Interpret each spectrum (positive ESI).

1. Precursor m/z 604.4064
- > 50 %: 117.0548 [C5H9O3+]
- 15–50 %: 177.1277 [C12H17O+]; 604.4118 [precursor]; 263.1645 [C16H23O3+]; 277.2163 [C18H29O2+]; 87.0443 [C4H7O2+]; 207.1019 [C12H15O3+]
- 4–15 %: 121.0650 [C8H9O+]; 233.1903 [C16H25O+]; 161.0814 [C7H13O4+]; 165.0913 [C10H13O2+]; 147.0806 [C10H11O+]; 89.0600 [C4H9O2+]
- ≤ 4 %: 133.0862; 163.0758; 321.2437; 209.1182; 475.2553; 219.1385; 249.1338; 131.0705; 163.1118; 149.0965; 93.0701; 135.0805; 270.3164; 109.1013; 133.1016
Ion C31H58NO10+, likely [M+NH4]+ of C31H54O10; structure open. Estimated probability 0.95. Retention 10.7 min.
Candidates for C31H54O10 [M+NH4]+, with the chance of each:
- COC(=O)COCCOCCOCCOCCOCCOCCOCCOc1ccc(C(C)(C)CC(C)(C)C)cc1 (in silico) 17%
- CCCCCCCCc1ccc(OCCOCCOCCOCCOCCOCCOCCOCC(=O)OC)cc1 10%
- something else 73%

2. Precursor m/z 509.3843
- > 50 %: 133.1014 [C10H13+]; 95.0857 [C7H11+]; 107.0857 [C8H11+]; 121.1014 [C9H13+]; 81.0702 [C6H9+]; 187.1487 [C14H19+]; 261.1854 [C17H25O2+]; 119.0858 [C9H11+]; 109.1014 [C8H13+]; 159.1172 [C12H15+]; 93.0701 [C7H9+]; 345.2431; 145.1014 [C11H13+]; 135.1170 [C10H15+]; 147.1171 [C11H15+]
- 15–50 %: 161.1328 [C12H17+]; 327.2323; 105.0700 [C8H9+]; 131.0857 [C10H11+]; 279.1958 [C17H27O3+]; 163.1484 [C12H19+]; 185.1328 [C14H17+]; 149.1329 [C11H17+]; 363.2555; 173.1331 [C13H17+]; 199.1481 [C15H19+]; 123.1172 [C9H15+]; 243.1745 [C17H23O+]
Ion C30H53O6+, likely [M+H]+ of C30H52O6; structure open. Estimated probability 0.87. Retention 11.2 min.

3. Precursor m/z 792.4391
- > 50 %: 215.1283 [C11H19O4+]
- 15–50 %: 415.2333 [C21H35O8+]; 111.0442 [C6H7O2+]
- 4–15 %: 143.0705 [C7H11O3+]; 129.0548 [C6H9O3+]; 161.0811 [C7H13O4+]; 615.3393 [C31H51O12+]; 201.1123 [C10H17O4+]; 115.0755 [C6H11O2+]; 183.1019 [C10H15O3+]; 255.1593 [C14H23O4+]
- ≤ 4 %: 83.0494; 97.0650; 543.2805; 101.0599; 401.2169; 165.0913; 137.0962; 147.0653
Ion C38H66NO16+, likely [M+NH4]+ of C38H62O16; structure open. Class: Carboxylic acids and derivatives. Estimated probability 0.95. Retention 10.6 min.

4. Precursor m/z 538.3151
- > 50 %: 263.1048 [C16H16NaO2+]
- 15–50 %: 299.2218 [C17H31O4+]; 111.0443 [C6H7O2+]; 129.0548 [C6H9O3+]; 101.0599 [C5H9O2+]
- 4–15 %: 187.0972 [C9H15O4+]; 147.0655 [C6H11O4+]; 169.0862 [C9H13O3+]; 83.0492 [C5H7O+]
- ≤ 4 %: 95.0856; 89.0599; 447.3474; 133.1015; 109.1013; 97.1014; 315.1798; 81.0701; 133.0861; 107.0857; 119.0860; 121.0652; 83.0859; 441.3201; 121.1013; 223.0730; 135.1172; 165.0915; 177.1647
Ion formula C30H45NNaO6+; adduct and structure open. Another ion of the same compound would help confirm this. Estimated probability 0.91. Retention 11.1 min.

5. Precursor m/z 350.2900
- > 50 %: 151.0968 [C6H15O4+]; 89.0599; 117.0548 [C5H9O3+]
- 15–50 %: 85.1014 [C6H13+]; 133.0861
- 4–15 %: 179.0918 [C7H15O5+]; 333.3003; 309.2249; 107.0704 [C4H11O3+]
- ≤ 4 %: 103.0755; 99.1170; 87.0442; 119.0705; 103.0391; 135.0654; 113.1325; 147.0655; 127.1483; 183.2112; 97.1013; 333.2643; 130.0867; 83.0858
Ion C18H40NO5+, likely [M+NH4]+ of C18H36O5; structure open. Estimated probability 0.97. Retention 11.0 min.
Candidates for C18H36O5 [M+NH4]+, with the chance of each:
- CCCCCCCCCCCOCCOCCOCC(=O)OC (in silico) 8%
- CCCCCCCCCCCOCCOCCOCCOC=O (in silico) 4%
- something else 88%

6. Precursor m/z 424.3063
- > 50 %: 95.0857 [C7H11+]; 283.2061; 109.1014 [C8H13+]; 89.0599; 107.0860 [C8H11+]; 81.0702 [C6H9+]; 131.0858 [C10H11+]; 143.0858 [C11H11+]; 145.1018 [C11H13+]; 199.1485 [C15H19+]; 255.2122
- 15–50 %: 375.2530 [C23H35O4+ (CH7NO lost)]; 121.1015 [C9H13+]; 157.1018 [C12H13+]; 406.2827; 105.0703 [C8H9+]; 392.2695; 93.0702 [C7H9+]; 83.0857 [C6H11+]; 301.2162; 135.1170 [C10H15+]; 159.1174 [C12H15+]; 119.0858 [C9H11+]; 173.1330 [C13H17+]; 147.1173 [C11H15+]; 333.2438 [C21H33O3+ (C3H9NO2 lost)]; 185.1334 [C14H17+]; 379.2651
Ion C24H42NO5+, likely [M+NH4]+ of C24H38O5; structure open. Estimated probability 0.95. Retention 11.1 min.

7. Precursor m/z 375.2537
- > 50 %: 333.2436; 143.0857 [C11H11+]; 145.1014 [C11H13+]; 157.1017 [C12H13+]; 375.2551 [precursor]; 131.0858 [C10H11+]; 109.1014 [C8H13+]; 81.0702 [C6H9+]; 119.0857 [C9H11+]; 199.1485 [C15H19+]; 133.1014 [C10H13+]; 105.0701 [C8H9+]; 95.0857 [C7H11+]; 255.2115; 159.1172 [C12H15+]; 171.1171 [C13H15+]
- 15–50 %: 107.0857 [C8H11+]; 283.2060 [C20H27O+ (C3H8O3 lost)]; 93.0701 [C7H9+]; 173.1329 [C13H17+]; 123.1170 [C9H15+]; 185.1328 [C14H17+]; 301.2169; 147.1171 [C11H15+]; 273.2215; 203.1065 [C13H15O2+]; 173.0968 [C12H13O+]; 213.1646 [C16H21+]
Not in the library, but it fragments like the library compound (CC1=CC(=O)C(=O)C(C)CC(CO)C(C)CC2C=C(C)C2CC1) offset by +56.0262 = +C3H4O. Likely C23H34O4, observed as [M+H]+. The link is tentative. Retention 11.1 min.

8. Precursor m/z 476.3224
- > 50 %: 201.1123 [C10H17O4+]
- 15–50 %: 299.2216 [C17H31O4+]; 111.0442 [C6H7O2+]
- 4–15 %: 129.0547 [C6H9O3+]; 143.0704 [C7H11O3+]; 101.0598 [C5H9O2+]; 115.0754 [C6H11O2+]; 187.0966 [C9H15O4+]; 169.0861 [C9H13O3+]; 83.0493 [C5H7O+]
- ≤ 4 %: 147.0653; 97.0649; 161.0811
Ion C24H46NO8+, likely [M+NH4]+ of C24H42O8; structure open. Estimated probability 0.99. Retention 10.9 min.

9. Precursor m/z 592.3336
- > 50 %: 215.1282 [C11H19O4+]
- 15–50 %: 415.2332 [C21H35O8+]; 111.0442 [C6H7O2+]
- 4–15 %: 143.0704 [C7H11O3+]; 115.0754 [C6H11O2+]; 129.0547 [C6H9O3+]
- ≤ 4 %: 183.1018; 161.0810; 83.0493; 201.1121; 255.1593; 97.0649
Ion C28H50NO12+, likely [M+NH4]+ of C28H46O12; structure open. Estimated probability 0.97. Retention 10.3 min.

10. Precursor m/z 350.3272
- > 50 %: 117.0548 [C5H9O3+]
- 15–50 %: 151.0968 [C6H15O4+]; 89.0599; 179.0917; 85.1014 [C6H13+]
- 4–15 %: 133.0862; 107.0704 [C4H11O3+]; 87.0443 [C4H7O2+]; 309.2248; 119.0705 [C5H11O3+]; 333.3004 [C19H41O4+ (NH3 lost)]
- ≤ 4 %: 147.0654; 103.0391; 99.1169
Ion C19H44NO4+, likely [M+NH4]+ of C19H40O4; structure open. Class: Organooxygen compounds. Estimated probability 0.98. Retention 11.0 min.
Candidates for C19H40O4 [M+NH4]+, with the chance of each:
- 2-[2-(2-tridecoxyethoxy)ethoxy]ethanol, CCCCCCCCCCCCCOCCOCCOCCO 48%
- something else 52%

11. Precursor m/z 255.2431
- > 50 %: 214.2169 [C13H28NO+ (C2H3N lost)]; 130.1592 [C8H20N+]
- 15–50 %: 181.1225; 255.2439 [precursor]
- 4–15 %: 95.0855 [C7H11+]; 81.0702 [C6H9+]; 109.1015 [C8H13+]; 135.1171 [C10H15+]; 121.1013 [C9H13+]; 107.0857 [C8H11+]; 83.0858 [C6H11+]; 237.1851; 195.1384; 93.0702 [C7H9+]; 156.1388 [C9H18NO+ (C6H13N lost)]; 195.1175; 123.1170 [C9H15+]; 237.1281; 133.1016 [C10H13+]; 177.1645 [C13H21+ (C2H10N2O lost)]; 223.1699; 163.1483 [C12H19+ (C3H12N2O lost)]; 145.1018; 149.1329
- ≤ 4 %: 199.1120; 163.1124; 171.1175; 159.1171
Ion formula C15H31N2O+; adduct and structure open. Estimated probability 0.95. Retention 10.3 min.

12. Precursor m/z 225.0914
- > 50 %: 105.0337 [C7H5O+]
- 15–50 %: 225.0915 [precursor]; 147.0443 [C9H7O2+ (C6H6 lost)]
- 4–15 %: 151.1120
- ≤ 4 %: 109.1013; 169.1017; 81.0701; 95.0857; 123.1169; 183.1174; 95.0492; 100.1122; 159.9698; 123.0807; 83.0859; 109.0648; 169.1227; 160.9712; 137.0962
Ion formula C15H13O2+; adduct and structure open. Estimated probability 1.00. Retention 10.5 min.

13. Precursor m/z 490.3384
- > 50 %: 215.1283 [C11H19O4+]; 111.0442 [C6H7O2+]; 161.0811 [C7H13O4+]; 313.2376 [C18H33O4+]; 143.0705 [C7H11O3+]
- 15–50 %: 455.3375; 129.0547 [C6H9O3+]; 115.0755 [C6H11O2+]; 263.2371 [C18H31O+]; 245.2267 [C18H29+]; 299.2579 [C18H35O3+]; 81.0701 [C6H9+]; 97.1013 [C7H13+]; 83.0858 [C6H11+]; 201.1123 [C10H17O4+]; 95.0857 [C7H11+]
- 4–15 %: 109.1013 [C8H13+]; 101.0599 [C5H9O2+]; 123.1170 [C9H15+]; 83.0494 [C5H7O+]; 133.1013 [C10H13+]; 141.1276 [C9H17O+]; 147.1170 [C11H15+]; 147.0653 [C6H11O4+]; 121.1014 [C9H13+]; 97.0649 [C6H9O+]; 111.1170 [C8H15+]; 107.0857 [C8H11+]
Ion C25H48NO8+, likely [M+NH4]+ of C25H44O8; structure open. Estimated probability 0.93. Retention 11.0 min.

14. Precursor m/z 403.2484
- > 50 %: 297.1850 [C20H25O2+]; 329.2119 [C21H29O3+ (C3H6O2 lost)]; 199.1120 [C14H15O+]; 279.1747; 267.1401; 181.1014 [C14H13+]
- 15–50 %: 81.0702 [C6H9+]; 195.1170 [C15H15+]; 167.0859 [C13H11+]; 241.1587 [C17H21O+]; 211.1121 [C15H15O+]; 269.1921; 155.0856 [C12H11+]; 109.1013 [C8H13+]; 183.1171 [C14H15+]; 251.1794 [C19H23+]; 93.0701 [C7H9+]; 85.0650 [C5H9O+]; 353.2122 [C23H29O3+ (CH6O2 lost)]; 223.1489 [C17H19+]; 95.0856 [C7H11+]; 243.1384 [C16H19O2+]; 141.0702 [C11H9+]; 209.1326 [C16H17+]; 193.1016 [C15H13+]; 101.0962 [C6H13O+]; 105.0702 [C8H9+]; 99.0806 [C6H11O+]
Ion formula C24H35O5+; adduct and structure open. Estimated probability 0.94. Retention 10.6 min.

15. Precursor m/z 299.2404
- > 50 %: 299.2405 [precursor]
- 4–15 %: 95.0857 [C7H11+]; 109.1014 [C8H13+]; 83.0858 [C6H11+]; 97.1013 [C7H13+]; 81.0702 [C6H9+]; 123.1170 [C9H15+]; 111.1170 [C8H15+]; 137.1327 [C10H17+]; 77.0059 [C2H5OS+]
- ≤ 4 %: 161.0997 [C8H17OS+]; 91.0214 [C3H7OS+]; 175.1153 [C9H19OS+]; 147.0838 [C7H15OS+]; 105.0370 [C4H9OS+]; 151.1484 [C11H19+]; 249.2582 [C18H33+ (H2OS lost)]; 125.1327 [C9H17+]; 133.0684 [C6H13OS+]; 119.0527 [C5H11OS+]; 165.1644 [C12H21+]; 85.1015 [C6H13+]; 87.0265 [C4H7S+]; 101.0420 [C5H9S+]; 179.1798 [C13H23+]; 121.1016 [C9H13+]; 111.0443; 135.1168 [C10H15+]
Ion C18H35OS+, likely [M+H]+ of C18H34OS; structure open. Estimated probability 0.91. Retention 11.0 min.

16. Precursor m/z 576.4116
- > 50 %: 89.0599 [C4H9O2+]; 270.3158 [C18H40N+]; 133.0862 [C6H13O3+]
- 15–50 %: 277.2163 [C18H29O2+]; 121.0650 [C8H9O+]; 233.1904 [C16H25O+]; 165.0913 [C10H13O2+]; 559.3853 [C30H55O9+ (NH3 lost)]; 177.1126 [C8H17O4+]
- 4–15 %: 147.0806 [C10H11O+]; 447.2598 [C22H39O9+]; 87.0443 [C4H7O2+]; 480.9587; 145.1223 [C8H17O2+]; 209.1173 [C12H17O3+]; 576.4104 [precursor]; 321.2435; 187.0970 [C9H15O4+]; 271.3187; 111.0444 [C6H7O2+]; 149.0965 [C10H13O+]; 93.0701 [C7H9+]; 512.9855; 259.2058 [C18H27O+]; 95.0856 [C7H11+]; 447.3471 [C28H47O4+]; 163.1121 [C11H15O+]; 131.0707 [C6H11O3+]
Ion formula C30H58NO9+; adduct and structure open. Estimated probability 1.00. Retention 10.4 min.

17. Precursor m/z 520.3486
- > 50 %: 299.2217 [C17H31O4+]; 245.1386 [C12H21O5+]; 111.0442 [C6H7O2+]
- 15–50 %: 187.0967 [C9H15O4+]; 129.0547 [C6H9O3+]; 485.3116 [C26H45O8+ (H2O + NH3 lost)]; 101.0599 [C5H9O2+]; 169.0862 [C9H13O3+]; 373.1863
- 4–15 %: 227.1282 [C12H19O4+]; 83.0494 [C5H7O+]; 147.0653 [C6H11O4+]
- ≤ 4 %: 141.0910; 123.0805; 95.0856; 85.0286
Ion C26H50NO9+, likely [M+NH4]+ of C26H46O9; structure open. Estimated probability 0.99. Retention 10.7 min.

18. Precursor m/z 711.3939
- > 50 %: 711.3950 [precursor]
- 15–50 %: 467.2617 [C23H40NaO8+]
- 4–15 %: 413.1787 [C18H30NaO9+]; 111.0444 [C6H7O2+]; 227.0898 [C9H16NaO5+]; 507.2929 [C26H44NaO8+]; 453.2095 [C21H34NaO9+]; 281.1726 [C14H26NaO4+]
- ≤ 4 %: 267.1219 [C12H20NaO5+]; 300.0627 [C16H12O6+•]; 101.0599 [C5H9O2+]; 187.0970 [C9H15O4+]; 107.0858 [C8H11+]; 299.0620 [C9H15O11+]; 95.0857 [C7H11+]; 355.2823 [C19H40NaO4+]; 129.0549 [C6H9O3+]; 169.0474 [C6H10NaO4+]; 169.0862 [C9H13O3+]; 97.1009 [C7H13+]; 133.1008 [C10H13+]; 209.0791 [C9H14NaO4+]; 123.1171 [C9H15+]; 445.9474; 113.0963 [C7H13O+]; 477.1783; 81.0699 [C6H9+]; 111.0802 [C7H11O+]
Ion C35H60NaO13+, likely [M+Na]+ of C35H60O13; structure open. Estimated probability 0.91. Retention 10.9 min.

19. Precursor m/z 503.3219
- > 50 %: 299.2218 [C17H31O4+]; 245.1387 [C12H21O5+]; 111.0443 [C6H7O2+]; 187.0968 [C9H15O4+]
- 15–50 %: 129.0548 [C6H9O3+]; 101.0599 [C5H9O2+]; 373.1864 [C18H29O8+]; 89.0599 [C4H9O2+]; 169.0863 [C9H13O3+]; 485.3119 [C26H45O8+ (H2O lost)]; 147.0654 [C6H11O4+]
- 4–15 %: 133.0861 [C6H13O3+]; 83.0494 [C5H7O+]; 121.0650 [C8H9O+]; 227.1283 [C12H19O4+]; 360.2108; 165.0913 [C10H13O2+]; 292.2357; 486.3517; 85.1015 [C6H13+]; 359.2074 [C18H31O7+]; 95.0857 [C7H11+]; 90.0632; 447.3476; 122.0683; 248.2094; 134.0894
- ≤ 4 %: 166.0948
Ion formula C26H47O9+; adduct and structure open. Another ion of the same compound would help confirm this. Estimated probability 0.95. Retention 10.7 min.

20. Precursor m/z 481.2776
- > 50 %: 481.2779 [precursor]
- 15–50 %: 281.1724 [C14H26NaO4+]
- 4–15 %: 111.0442 [C6H7O2+]; 183.0631 [C7H12NaO4+]; 201.1124 [C10H17O4+]; 321.2038 [C17H30NaO4+]; 299.2216 [C17H31O4+]; 223.0945 [C10H16NaO4+]
- ≤ 4 %: 129.0548 [C6H9O3+]; 143.0704 [C7H11O3+]; 101.0599 [C5H9O2+]; 169.0860 [C9H13O3+]; 115.0755 [C6H11O2+]; 369.1527 [C16H26NaO8+]; 83.0494 [C5H7O+]; 187.0971 [C9H15O4+]; 147.0648; 125.0212
Ion C24H42NaO8+, likely [M+Na]+ of C24H42O8; structure open. Another ion of the same compound would help confirm this. Estimated probability 0.91. Retention 10.9 min.

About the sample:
Source given for the study: environmental samples
Instrument: Q Exactive
Sample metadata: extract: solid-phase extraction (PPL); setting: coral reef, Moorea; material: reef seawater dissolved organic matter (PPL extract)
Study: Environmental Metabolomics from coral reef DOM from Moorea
